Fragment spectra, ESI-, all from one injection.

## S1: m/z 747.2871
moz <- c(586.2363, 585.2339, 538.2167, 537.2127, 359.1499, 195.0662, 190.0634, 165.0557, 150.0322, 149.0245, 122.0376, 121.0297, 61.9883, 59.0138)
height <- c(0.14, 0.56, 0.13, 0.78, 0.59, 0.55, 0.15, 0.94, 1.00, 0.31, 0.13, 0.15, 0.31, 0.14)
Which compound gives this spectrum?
Composition C37H47O16-; not identified further. Estimated probability 1.00. Energy setting: 27.5.
Assigned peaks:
585.2339: C31H37O11-
537.2127: C30H33O9-
359.1499: C20H23O6-
195.0662: C10H11O4-
190.0634: C11H10O3-•
165.0557: C9H9O3-
150.0322: C8H6O3-•
149.0245: C8H5O3-
122.0376: C7H6O2-•
121.0297: C7H5O2-
59.0138: C2H3O2-

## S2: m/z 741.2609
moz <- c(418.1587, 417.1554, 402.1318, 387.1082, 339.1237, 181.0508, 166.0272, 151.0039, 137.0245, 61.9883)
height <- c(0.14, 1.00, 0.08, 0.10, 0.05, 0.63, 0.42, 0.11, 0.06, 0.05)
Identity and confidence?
C34H46O18, [M-H]-: Eleutheroside E or an isomer (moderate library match). O1C(CO)C(O)C(O)C(O)C1Oc1c(OC)cc(C2OCC3C(c4cc(OC)c(OC5OC(CO)C(O)C(O)C5O)c(OC)c4)OCC23)cc1OC. Class: Lignans, neolignans and related compounds > Lignan glycosides. Energy setting: 27.5.
Assigned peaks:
417.1554: C22H25O8-
181.0508: C9H9O4-
166.0272: C8H6O4-•

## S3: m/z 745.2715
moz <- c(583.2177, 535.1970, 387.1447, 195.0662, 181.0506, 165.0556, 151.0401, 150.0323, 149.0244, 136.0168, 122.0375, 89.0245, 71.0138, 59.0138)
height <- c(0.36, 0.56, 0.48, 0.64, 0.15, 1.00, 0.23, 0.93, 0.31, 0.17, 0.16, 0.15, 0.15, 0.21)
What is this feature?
Composition C37H45O16-; not identified further. Likely class: Lignan glycosides. Estimated probability 1.00. Energy setting: 27.5.
Assigned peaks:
387.1447: C21H23O7-
195.0662: C10H11O4-
181.0506: C9H9O4-
165.0556: C9H9O3-
151.0401: C8H7O3-
150.0323: C8H6O3-•
149.0244: C8H5O3-
136.0168: C7H4O3-•
122.0375: C7H6O2-•
89.0245: C3H5O3-
71.0138: C3H3O2-
59.0138: C2H3O2-

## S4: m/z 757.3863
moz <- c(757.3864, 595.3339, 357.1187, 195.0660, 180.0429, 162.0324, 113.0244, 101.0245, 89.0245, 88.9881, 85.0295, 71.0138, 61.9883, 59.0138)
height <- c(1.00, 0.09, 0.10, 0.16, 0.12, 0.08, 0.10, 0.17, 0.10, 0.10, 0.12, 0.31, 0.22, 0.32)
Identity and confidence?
Composition C34H61O18-; not identified further. Estimated probability 0.99. Energy setting: 27.5.
Assigned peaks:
757.3864: C34H61O18- (precursor)
595.3339: C28H51O13-
195.0660: C10H11O4-
180.0429: C9H8O4-•
162.0324: C9H6O3-•
113.0244: C5H5O3-
101.0245: C4H5O3-
89.0245: C3H5O3-
88.9881: C2HO4-
85.0295: C4H5O2-
71.0138: C3H3O2-
59.0138: C2H3O2-

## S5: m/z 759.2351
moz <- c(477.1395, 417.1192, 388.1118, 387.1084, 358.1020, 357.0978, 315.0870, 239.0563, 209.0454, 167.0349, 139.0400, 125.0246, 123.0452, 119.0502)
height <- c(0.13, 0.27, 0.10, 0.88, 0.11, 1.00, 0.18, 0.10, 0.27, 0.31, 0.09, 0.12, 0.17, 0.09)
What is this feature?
C33H43O20-; most likely C33H44O20 as [M-H]-. No structure assigned. Estimated probability 0.98. Energy setting: 27.5.
Assigned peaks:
417.1192: C21H21O9-
387.1084: C20H19O8-
357.0978: C19H17O7-
239.0563: C11H11O6-
209.0454: C10H9O5-
167.0349: C8H7O4-
139.0400: C7H7O3-
125.0246: C6H5O3-
123.0452: C7H7O2-
119.0502: C8H7O-

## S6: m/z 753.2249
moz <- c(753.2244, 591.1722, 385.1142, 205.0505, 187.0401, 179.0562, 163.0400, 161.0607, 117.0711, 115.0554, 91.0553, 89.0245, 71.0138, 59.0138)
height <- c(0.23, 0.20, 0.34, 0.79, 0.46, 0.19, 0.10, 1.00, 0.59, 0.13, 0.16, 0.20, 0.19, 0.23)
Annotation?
C34H41O19-; most likely C34H42O19 as [M-H]-. No structure assigned. Estimated probability 0.99. Energy setting: 27.5.
Assigned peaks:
753.2244: C34H41O19- (precursor)
591.1722: C28H31O14-
385.1142: C17H21O10-
205.0505: C11H9O4-
187.0401: C11H7O3-
179.0562: C6H11O6-
163.0400: C9H7O3-
161.0607: C10H9O2-
117.0711: C9H9-
115.0554: C9H7-
91.0553: C7H7-
89.0245: C3H5O3-
71.0138: C3H3O2-
59.0138: C2H3O2-

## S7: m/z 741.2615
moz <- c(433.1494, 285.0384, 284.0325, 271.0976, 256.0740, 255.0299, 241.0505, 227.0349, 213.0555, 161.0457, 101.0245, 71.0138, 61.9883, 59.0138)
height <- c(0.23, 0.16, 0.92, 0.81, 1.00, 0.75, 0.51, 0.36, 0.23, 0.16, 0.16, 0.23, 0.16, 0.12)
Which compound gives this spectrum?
Composition C34H45O18-; not identified further. Estimated probability 0.98. Energy setting: 27.5.
Assigned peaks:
284.0325: C15H8O6-•
271.0976: C16H15O4-
256.0740: C15H12O4-•
241.0505: C14H9O4-
227.0349: C13H7O4-
213.0555: C13H9O3-
161.0457: C6H9O5-
101.0245: C4H5O3-
71.0138: C3H3O2-
59.0138: C2H3O2-

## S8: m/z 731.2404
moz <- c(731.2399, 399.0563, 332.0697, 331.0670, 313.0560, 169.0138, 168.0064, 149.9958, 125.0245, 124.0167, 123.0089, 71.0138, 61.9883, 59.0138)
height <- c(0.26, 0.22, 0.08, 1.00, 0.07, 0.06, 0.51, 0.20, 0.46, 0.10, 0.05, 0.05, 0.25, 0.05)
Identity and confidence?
Composition C32H43O19-; not identified further. Estimated probability 0.99. Energy setting: 27.5.
Assigned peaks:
731.2399: C32H43O19- (precursor)
331.0670: C13H15O10-
169.0138: C7H5O5-
168.0064: C7H4O5-•
125.0245: C6H5O3-
124.0167: C6H4O3-•
71.0138: C3H3O2-
59.0138: C2H3O2-

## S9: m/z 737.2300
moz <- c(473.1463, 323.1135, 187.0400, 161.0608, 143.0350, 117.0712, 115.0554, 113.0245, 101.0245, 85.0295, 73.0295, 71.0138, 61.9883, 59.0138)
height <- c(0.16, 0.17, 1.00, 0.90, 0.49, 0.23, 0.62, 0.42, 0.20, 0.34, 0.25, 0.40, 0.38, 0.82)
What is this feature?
Composition C34H41O18-; not identified further. Estimated probability 1.00. Energy setting: 27.5.
Assigned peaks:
473.1463: C24H25O10-
323.1135: C16H19O7-
187.0400: C11H7O3-
161.0608: C10H9O2-
143.0350: C6H7O4-
117.0712: C9H9-
115.0554: C9H7-
113.0245: C5H5O3-
101.0245: C4H5O3-
85.0295: C4H5O2-
73.0295: C3H5O2-
71.0138: C3H3O2-
59.0138: C2H3O2-

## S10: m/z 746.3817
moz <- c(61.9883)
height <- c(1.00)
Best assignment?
The ion is best explained as C32H60NO18-. Energy setting: 27.5.

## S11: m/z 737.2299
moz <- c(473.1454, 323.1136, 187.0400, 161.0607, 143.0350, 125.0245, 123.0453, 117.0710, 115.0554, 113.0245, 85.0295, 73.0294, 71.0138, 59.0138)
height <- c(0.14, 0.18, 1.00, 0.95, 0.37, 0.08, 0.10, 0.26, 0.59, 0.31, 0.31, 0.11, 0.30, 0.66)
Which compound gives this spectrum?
C34H41O18-; most likely C34H42O18 as [M-H]-. No structure assigned. Estimated probability 0.98. Energy setting: 27.5.
Assigned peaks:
473.1454: C24H25O10-
323.1136: C16H19O7-
187.0400: C11H7O3-
161.0607: C10H9O2-
143.0350: C6H7O4-
125.0245: C6H5O3-
123.0453: C7H7O2-
117.0710: C9H9-
115.0554: C9H7-
113.0245: C5H5O3-
85.0295: C4H5O2-
73.0294: C3H5O2-
71.0138: C3H3O2-
59.0138: C2H3O2-

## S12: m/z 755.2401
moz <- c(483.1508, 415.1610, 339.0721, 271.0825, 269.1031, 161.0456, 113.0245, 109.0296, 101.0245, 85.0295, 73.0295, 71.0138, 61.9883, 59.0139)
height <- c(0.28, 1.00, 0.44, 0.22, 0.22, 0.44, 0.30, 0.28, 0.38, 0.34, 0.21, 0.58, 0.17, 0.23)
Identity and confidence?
Tentative composition C34H43O19-. Estimated probability 0.89. Energy setting: 27.5.
Assigned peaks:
483.1508: C22H27O12-
415.1610: C19H27O10-
339.0721: C15H15O9-
271.0825: C12H15O7-
269.1031: C13H17O6-
161.0456: C6H9O5-
113.0245: C5H5O3-
109.0296: C6H5O2-
101.0245: C4H5O3-
85.0295: C4H5O2-
73.0295: C3H5O2-
71.0138: C3H3O2-
59.0139: C2H3O2-

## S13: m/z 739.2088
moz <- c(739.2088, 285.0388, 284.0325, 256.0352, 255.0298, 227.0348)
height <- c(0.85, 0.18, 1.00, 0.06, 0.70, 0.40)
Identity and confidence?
[M-H]-, C33H40O19, CC1OC(OCC2OC(Oc3c(-c4ccc(O)cc4)oc4cc(O)cc(O)c4c3=O)C(OC3OC(C)C(O)C(O)C3O)C(O)C2O)C(O)C(O)C1O, Clitorin [level 2] A positional isomer or stereoisomer could give the same spectrum. Belongs to Flavonoids. Energy setting: 27.5.
Assigned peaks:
739.2088: C33H39O19- (precursor)
284.0325: C15H8O6-•
227.0348: C13H7O4-

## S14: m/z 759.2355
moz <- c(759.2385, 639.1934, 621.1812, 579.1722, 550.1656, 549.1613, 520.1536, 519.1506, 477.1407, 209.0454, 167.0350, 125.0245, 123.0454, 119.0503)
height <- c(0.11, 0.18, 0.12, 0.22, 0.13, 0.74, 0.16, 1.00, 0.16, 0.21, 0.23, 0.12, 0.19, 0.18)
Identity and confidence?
C33H43O20-; most likely C33H44O20 as [M-H]-. No structure assigned. Estimated probability 0.99. Energy setting: 27.5.
Assigned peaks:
759.2385: C33H43O20- (precursor)
639.1934: C29H35O16-
579.1722: C27H31O14-
549.1613: C26H29O13-
519.1506: C25H27O12-
477.1407: C23H25O11-
209.0454: C10H9O5-
167.0350: C8H7O4-
125.0245: C6H5O3-
123.0454: C7H7O2-
119.0503: C8H7O-

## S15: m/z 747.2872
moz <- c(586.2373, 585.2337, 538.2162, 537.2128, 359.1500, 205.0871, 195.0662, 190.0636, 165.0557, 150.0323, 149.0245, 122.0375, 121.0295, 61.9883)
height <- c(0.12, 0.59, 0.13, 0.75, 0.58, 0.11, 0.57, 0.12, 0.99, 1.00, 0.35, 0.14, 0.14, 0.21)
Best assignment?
Composition C37H47O16-; not identified further. Estimated probability 1.00. Energy setting: 27.5.
Assigned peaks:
537.2128: C30H33O9-
359.1500: C20H23O6-
205.0871: C12H13O3-
195.0662: C10H11O4-
190.0636: C11H10O3-•
165.0557: C9H9O3-
150.0323: C8H6O3-•
149.0245: C8H5O3-
122.0375: C7H6O2-•
121.0295: C7H5O2-

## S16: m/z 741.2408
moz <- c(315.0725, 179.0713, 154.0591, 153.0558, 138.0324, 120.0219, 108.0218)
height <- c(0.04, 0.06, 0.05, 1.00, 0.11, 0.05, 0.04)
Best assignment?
Tentative composition C37H41O16-. Estimated probability 0.81. Energy setting: 27.5.
Assigned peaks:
315.0725: C13H15O9-
179.0713: C10H11O3-
153.0558: C8H9O3-
138.0324: C7H6O3-•

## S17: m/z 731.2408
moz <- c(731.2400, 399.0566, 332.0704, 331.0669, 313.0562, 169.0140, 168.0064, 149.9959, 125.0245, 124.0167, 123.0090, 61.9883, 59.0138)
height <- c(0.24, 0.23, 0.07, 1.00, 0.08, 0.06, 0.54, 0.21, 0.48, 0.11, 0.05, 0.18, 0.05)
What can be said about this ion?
Composition C32H43O19-; not identified further. Estimated probability 0.99. Energy setting: 27.5.
Assigned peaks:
731.2400: C32H43O19- (precursor)
331.0669: C13H15O10-
169.0140: C7H5O5-
168.0064: C7H4O5-•
125.0245: C6H5O3-
124.0167: C6H4O3-•
59.0138: C2H3O2-

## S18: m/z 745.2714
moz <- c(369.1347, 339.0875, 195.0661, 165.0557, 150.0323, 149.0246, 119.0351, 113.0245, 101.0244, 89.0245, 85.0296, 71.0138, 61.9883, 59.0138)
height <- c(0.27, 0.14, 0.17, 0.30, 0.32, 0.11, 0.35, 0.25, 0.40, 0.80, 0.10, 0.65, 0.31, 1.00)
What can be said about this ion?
Composition C37H45O16-; not identified further. Estimated probability 0.98. Energy setting: 27.5.
Assigned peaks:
369.1347: C21H21O6-
339.0875: C19H15O6-
195.0661: C10H11O4-
165.0557: C9H9O3-
150.0323: C8H6O3-•
149.0246: C8H5O3-
119.0351: C4H7O4-
113.0245: C5H5O3-
101.0244: C4H5O3-
89.0245: C3H5O3-
85.0296: C4H5O2-
71.0138: C3H3O2-
59.0138: C2H3O2-

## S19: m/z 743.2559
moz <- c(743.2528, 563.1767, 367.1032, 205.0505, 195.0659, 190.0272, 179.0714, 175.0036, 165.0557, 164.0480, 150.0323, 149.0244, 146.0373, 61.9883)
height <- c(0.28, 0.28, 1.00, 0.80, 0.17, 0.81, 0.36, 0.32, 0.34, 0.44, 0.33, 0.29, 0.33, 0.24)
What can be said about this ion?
Composition C37H43O16-; not identified further. Likely class: Lignan glycosides. Estimated probability 1.00. Energy setting: 27.5.
Assigned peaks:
743.2528: C37H43O16- (precursor)
563.1767: C27H31O13-
367.1032: C17H19O9-
205.0505: C11H9O4-
195.0659: C10H11O4-
190.0272: C10H6O4-•
179.0714: C10H11O3-
165.0557: C9H9O3-
164.0480: C9H8O3-•
150.0323: C8H6O3-•
149.0244: C8H5O3-
146.0373: C9H6O2-•

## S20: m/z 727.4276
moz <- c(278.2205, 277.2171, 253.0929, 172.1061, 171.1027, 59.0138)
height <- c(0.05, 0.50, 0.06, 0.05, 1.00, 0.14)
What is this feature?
Formula only (level 4): ion C38H63O13-; adduct uncertain. Energy setting: 27.5.
Assigned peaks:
277.2171: C18H29O2-
253.0929: C9H17O8-
171.1027: C9H15O3-
59.0138: C2H3O2-

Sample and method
Study organism: Arundina graminifolia
Acquired on: Q Exactive
Title: Reference metabolome of Arundina graminifolia, several tissues, redundant spectra removed
